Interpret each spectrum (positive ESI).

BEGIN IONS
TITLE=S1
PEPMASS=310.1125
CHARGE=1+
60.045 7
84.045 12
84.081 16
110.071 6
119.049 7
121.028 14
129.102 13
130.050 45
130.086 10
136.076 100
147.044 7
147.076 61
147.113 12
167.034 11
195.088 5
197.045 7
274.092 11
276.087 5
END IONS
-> C11H20NO9+; most likely C11H19NO9 as [M+H]+. No structure assigned. Confidence 0.93. It comes off at 0.3 min.
Ranked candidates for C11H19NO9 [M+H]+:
N-acetylneuraminate, CC(=O)NC1C(O)CC(O)(C(=O)O)OC1C(O)C(O)CO: 21%
Aceneuramic acid, CC(=O)NC(C(O)CC(=O)C(=O)O)C(O)C(O)C(O)CO: 15%
CC(=O)NC(C(O)C(O)CO)C1OC(O)(C(=O)O)CC1O: 7%
CC(=O)NC1C(O)CC(O)(C(=O)O)OC(C(O)CO)C1O: 6%
3-acetamido-4,6,7,8,9-pentahydroxy-2-oxononanoic acid, CC(=O)NC(C(=O)C(=O)O)C(O)CC(O)C(O)C(O)CO: 4%
not listed: 47%
Peaks:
60.045 C2H6NO+
84.045 C4H6NO+
84.081 C5H10N+
119.049 C8H7O+
121.028 C7H5O2+
130.050 C5H8NO3+
130.086 C6H12NO2+
136.076 C8H10NO+
147.044 C9H7O2+
167.034 C8H7O4+
197.045 C9H9O5+
274.092 C11H16NO7+

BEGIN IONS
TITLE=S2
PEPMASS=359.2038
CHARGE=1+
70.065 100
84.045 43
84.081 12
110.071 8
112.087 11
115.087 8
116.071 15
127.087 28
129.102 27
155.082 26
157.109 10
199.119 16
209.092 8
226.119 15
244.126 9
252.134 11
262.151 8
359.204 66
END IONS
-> C14H27N6O5+; most likely C14H26N6O5 as [M+H]+. No structure assigned. Confidence 0.99. It comes off at 0.3 min.
Ranked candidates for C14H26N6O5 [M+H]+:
Arg-Ser-Pro, NC(N)=NCCCC(N)C(=O)NC(CO)C(=O)N1CCCC1C(=O)O: 43%
Pro-Arg-Ser, NC(N)=NCCCC(NC(=O)C1CCCN1)C(=O)NC(CO)C(=O)O: 3%
not listed: 54%
Peaks:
70.065 C4H8N+
84.045 C4H6NO+
84.081 C5H10N+
110.071 C5H8N3+
112.087 C5H10N3+
115.087 C5H11N2O+
116.071 C5H10NO2+
127.087 C6H11N2O+
129.102 C6H13N2O+
155.082 C7H11N2O2+
157.109 C6H13N4O+
199.119 C8H15N4O2+
209.092 C10H13N2O3+
226.119 C10H16N3O3+
252.134 C12H18N3O3+
262.151 C9H20N5O4+
359.204 C14H27N6O5+ precursor

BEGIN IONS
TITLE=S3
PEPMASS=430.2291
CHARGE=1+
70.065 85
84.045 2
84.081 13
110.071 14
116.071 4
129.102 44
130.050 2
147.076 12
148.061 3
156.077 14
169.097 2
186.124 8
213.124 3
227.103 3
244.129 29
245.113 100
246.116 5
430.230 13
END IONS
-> C18H32N5O7+; most likely C18H31N5O7 as [M+H]+. No structure assigned. Confidence 0.99. It comes off at 0.3 min.
Ranked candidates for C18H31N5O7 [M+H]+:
NCCCCC(NC(=O)CN)C(=O)N1CCCC1C(=O)NC(CCC(=O)O)C(=O)O (in silico): 19%
not listed: 81%
Peaks:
70.065 C4H8N+
84.081 C5H10N+
110.071 C5H8N3+
116.071 C5H10NO2+
129.102 C6H13N2O+
147.076 C5H11N2O3+
156.077 C6H10N3O2+
186.124 C8H16N3O2+
244.129 C10H18N3O4+
245.113 C10H17N2O5+
430.230 C18H32N5O7+ precursor

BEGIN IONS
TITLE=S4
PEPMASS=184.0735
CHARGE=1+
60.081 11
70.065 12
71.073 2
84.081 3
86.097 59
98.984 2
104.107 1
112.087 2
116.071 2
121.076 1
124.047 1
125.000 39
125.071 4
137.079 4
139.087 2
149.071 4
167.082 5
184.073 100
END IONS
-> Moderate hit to Phosphocholine, C[N+](C)(C)CCOP(=O)(O)O; C5H15NO4P as [M]+. The formula is firmer than the structure. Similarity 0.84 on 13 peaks. It comes off at 0.3 min.
Peaks:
60.081 C3H10N+
86.097 C5H12N+
98.984 H4O4P+
104.107 C5H14NO+
125.000 C2H6O4P+
184.073 C5H15NO4P+ precursor

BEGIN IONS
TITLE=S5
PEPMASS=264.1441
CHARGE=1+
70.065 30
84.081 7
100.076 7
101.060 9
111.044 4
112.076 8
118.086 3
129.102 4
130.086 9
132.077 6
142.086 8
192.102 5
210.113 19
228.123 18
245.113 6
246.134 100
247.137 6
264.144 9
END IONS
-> Ion formula probably C11H22NO6+. Confidence 0.69. It comes off at 0.3 min.
Peaks:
70.065 C4H8N+
84.081 C5H10N+
100.076 C5H10NO+
101.060 C5H9O2+
112.076 C6H10NO+
130.086 C6H12NO2+
142.086 C7H12NO2+
192.102 C11H14NO2+
210.113 C11H16NO3+
228.123 C11H18NO4+
246.134 C11H20NO5+
264.144 C11H22NO6+ precursor

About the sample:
Sample origin: Homo sapiens
MS platform: Q Exactive
Study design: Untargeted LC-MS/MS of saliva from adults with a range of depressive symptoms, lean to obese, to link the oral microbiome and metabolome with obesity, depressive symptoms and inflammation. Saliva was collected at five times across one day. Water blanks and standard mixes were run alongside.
Time: 12:00 h
Material: saliva
Extract: 80% methanol
Data set: SEED - Saliva Dataset
MassIVE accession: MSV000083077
